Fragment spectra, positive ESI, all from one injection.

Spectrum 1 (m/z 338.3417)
69.069 : 13; 81.069 : 14 (C6H9+); 83.085 : 25 (C6H11+); 95.085 : 19 (C7H11+); 97.101 : 34 (C7H13+)
100.075 : 12 (C5H10NO+); 109.101 : 18 (C8H13+); 111.080 : 11 (C7H11O+); 111.116 : 23 (C8H15+); 114.091 : 20 (C6H12NO+)
121.101 : 14 (C9H13+); 123.116 : 11 (C9H15+); 125.096 : 10 (C8H13O+); 125.132 : 10 (C9H17+); 128.107 : 16 (C7H14NO+)
135.116 : 22 (C10H15+); 142.122 : 12 (C8H16NO+ (C14H28 lost)); 149.132 : 21 (C11H17+ (C11H27NO lost)); 163.148 : 14 (C12H19+ (C10H25NO lost)); 303.304 : 48 (C22H39+ (H2O + NH3 lost))
321.314 : 47 (C22H41O+ (NH3 lost)); 338.341 : 100 (precursor)
Assignment: Lipid FA 22:1 amide (C22H43NO, [M+H]+), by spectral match. (fatty acid amide). tR 11.5 min.

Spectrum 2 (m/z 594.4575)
83.086 : 7 (C6H11+); 89.059 : 72; 95.085 : 8 (C7H11+); 97.101 : 7 (C7H13+); 107.070 : 8 (C4H11O3+)
109.101 : 8 (C8H13+); 121.101 : 6 (C9H13+); 133.085 : 100; 135.117 : 6 (C10H15+); 147.117 : 8 (C11H15+)
149.133 : 8 (C11H17+); 161.132 : 7 (C12H17+); 163.149 : 7; 177.111 : 31; 179.143 : 7
179.179 : 7 (C13H23+); 181.160 : 6; 195.122 : 7 (C8H19O5+); 239.148 : 12 (C10H23O6+); 245.225 : 54 (C18H29+)
263.236 : 38 (C18H31O+); 283.174 : 60 (C12H27O7+)
Assignment: Likely formula C31H60O9 ([M+NH4]+, ion C31H64NO9+). tR 10.3 min.

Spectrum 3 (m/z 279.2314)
67.054 : 5 (C5H7+); 71.085 : 5 (C5H11+); 81.069 : 13 (C6H9+ (C12H22O2 lost)); 85.101 : 10 (C6H13+ (C12H18O2 lost)); 95.085 : 20 (C7H11+ (C11H20O2 lost))
99.080 : 9 (C6H11O+ (C12H20O lost)); 107.085 : 4 (C8H11+ (C10H20O2 lost)); 109.101 : 14 (C8H13+ (C10H18O2 lost)); 113.096 : 14 (C7H13O+ (C11H18O lost)); 121.101 : 6 (C9H13+ (C9H18O2 lost))
123.116 : 9 (C9H15+ (C9H16O2 lost)); 133.101 : 11; 135.116 : 6 (C10H15+ (C8H16O2 lost)); 137.132 : 6 (C10H17+ (C8H14O2 lost)); 147.116 : 11 (C11H15+ (C7H16O2 lost))
149.132 : 6 (C11H17+ (C7H14O2 lost)); 151.111 : 3 (C10H15O+ (C8H16O lost)); 165.127 : 5 (C11H17O+ (C7H14O lost)); 173.132 : 3; 243.210 : 6 (C18H27+ (2 H2O lost))
261.221 : 14 (C18H29O+ (H2O lost)); 279.231 : 100 (precursor)
Assignment: The ion is C18H31O2+. May be an in-source fragment. tR 9.9 min.

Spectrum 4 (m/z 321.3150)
57.070 : 2 (C4H9+); 69.069 : 7 (C5H9+); 71.085 : 3 (C5H11+); 81.069 : 7 (C6H9+); 83.085 : 11 (C6H11+)
85.100 : 2 (C6H13+); 95.085 : 12 (C7H11+); 97.101 : 15 (C7H13+); 109.101 : 8 (C8H13+); 111.079 : 2 (C7H11O+)
111.116 : 11 (C8H15+); 121.100 : 4 (C9H13+); 123.116 : 8 (C9H15+ (C13H26O lost)); 125.132 : 4 (C9H17+ (C13H24O lost)); 135.116 : 7 (C10H15+ (C12H26O lost))
137.132 : 5 (C10H17+ (C12H24O lost)); 149.131 : 5 (C11H17+ (C11H24O lost)); 151.147 : 2 (C11H19+ (C11H22O lost)); 163.147 : 4 (C12H19+ (C10H22O lost)); 177.163 : 2 (C13H21+ (C9H20O lost))
303.303 : 23 (C22H39+ (H2O lost)); 321.314 : 100 (precursor)
Assignment: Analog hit: FA 18:1 | [M+H-H2O]+ | delta +56.0626 | +C4H8. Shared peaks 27, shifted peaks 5. That gives C22H41O+. Likely change: C4H8 more (longer chain). Co-elutes with scan 1, which gives this ion as a fragment: possibly formed in the source. tR 11.5 min.

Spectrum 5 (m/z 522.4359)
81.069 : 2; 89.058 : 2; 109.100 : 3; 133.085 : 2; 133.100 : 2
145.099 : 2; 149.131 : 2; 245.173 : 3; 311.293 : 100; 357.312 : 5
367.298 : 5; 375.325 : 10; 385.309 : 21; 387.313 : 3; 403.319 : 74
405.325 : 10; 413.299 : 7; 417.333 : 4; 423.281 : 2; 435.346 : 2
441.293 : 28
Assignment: Not annotated. tR 11.3 min.

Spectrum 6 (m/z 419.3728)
57.069 : 46 (C4H9+); 58.073 : 2; 59.049 : 17 (C3H7O+); 69.069 : 16 (C5H9+); 71.085 : 100 (C5H11+)
72.088 : 3; 83.085 : 10 (C6H11+); 85.101 : 95 (C6H13+); 86.104 : 3; 87.080 : 4 (C5H11O+)
95.085 : 2; 97.101 : 16 (C7H13+); 99.116 : 8 (C7H15+); 101.059 : 2; 103.075 : 28 (C5H11O2+)
109.100 : 3; 111.116 : 28 (C8H15+); 113.132 : 6 (C8H17+); 117.090 : 4; 125.132 : 17 (C9H17+)
127.147 : 4; 161.117 : 4 (C8H17O3+)
Assignment: Likely formula C24H50O5 ([M+H]+, ion C24H51O5+). Likely class: Organooxygen compounds. tR 10.9 min.
Chance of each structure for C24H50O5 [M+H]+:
- 0.09 CCCCCCCCCCCCOCC(C)OCC(C)OCC(C)OCC(C)O
- 0.03 CCCCCCCCCCCCCOCC(C)OCC(C)OCC(C)OCCO (in silico)
- 0.88 not listed

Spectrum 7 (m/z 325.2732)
67.054 : 25; 81.069 : 67 (C6H9+); 93.069 : 17 (C7H9+); 95.085 : 80 (C7H11+); 107.085 : 22 (C8H11+)
109.101 : 63 (C8H13+); 121.101 : 41 (C9H13+); 123.116 : 41 (C9H15+); 135.116 : 36 (C10H15+ (C10H22O3 lost)); 137.132 : 18 (C10H17+ (C10H20O3 lost))
141.127 : 22 (C9H17O+ (C11H20O2 lost)); 149.095 : 25 (C10H13O+ (C10H24O2 lost)); 149.132 : 20 (C11H17+ (C9H20O3 lost)); 155.142 : 84 (C10H19O+ (C10H18O2 lost)); 163.111 : 38 (C11H15O+ (C9H22O2 lost))
219.210 : 23 (C16H27+ (C4H10O3 lost)); 227.163 : 31 (C13H23O3+ (C7H14 lost)); 243.210 : 17 (C18H27+ (C2H10O3 lost)); 261.220 : 30 (C18H29O+ (C2H8O2 lost)); 293.212 : 37
293.244 : 34; 325.273 : 100 (precursor)
Assignment: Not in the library, but it fragments like FA 18:3 ethyl ester offset by +18.0106 = +H2O. 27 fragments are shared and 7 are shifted. Ion formula C20H37O3+. The link is tentative. tR 9.9 min.

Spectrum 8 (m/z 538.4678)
57.069 : 48 (C4H9+); 59.049 : 17 (C3H7O+); 69.069 : 12 (C5H9+); 71.085 : 100 (C5H11+); 83.085 : 12 (C6H11+)
85.101 : 97 (C6H13+); 87.043 : 7 (C4H7O2+); 89.059 : 28; 97.101 : 19 (C7H13+); 99.116 : 13 (C7H15+)
101.059 : 6 (C5H9O2+); 103.075 : 39 (C5H11O2+); 111.116 : 34 (C8H15+); 113.132 : 12 (C8H17+); 117.090 : 7 (C6H13O2+)
125.132 : 25 (C9H17+); 127.148 : 7 (C9H19+); 131.107 : 8 (C7H15O2+); 147.101 : 21 (C7H15O3+); 161.117 : 8 (C8H17O3+)
205.143 : 8 (C10H21O4+); 283.262 : 11 (C18H35O2+)
Assignment: Likely formula C29H60O7 ([M+NH4]+, ion C29H64NO7+). Likely class: Organooxygen compounds. tR 11.0 min.
Chance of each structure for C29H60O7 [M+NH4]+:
- 0.25 CCCCCCCCCCCCCOCC(C)OCC(C)OCC(C)OCC(C)OCCOCCO
- 0.04 CCCCCCCCCCCCCCOCC(C)OCC(C)OCC(C)OCCOCCOCCO
- 0.03 CCCCCCCCCCCCCCCOCC(C)OCC(C)OCCOCCOCCOCCO
- 0.68 not listed

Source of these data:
Source given for the study: environmental samples
Mass spectrometer: LTQ Orbitrap Elite
Sample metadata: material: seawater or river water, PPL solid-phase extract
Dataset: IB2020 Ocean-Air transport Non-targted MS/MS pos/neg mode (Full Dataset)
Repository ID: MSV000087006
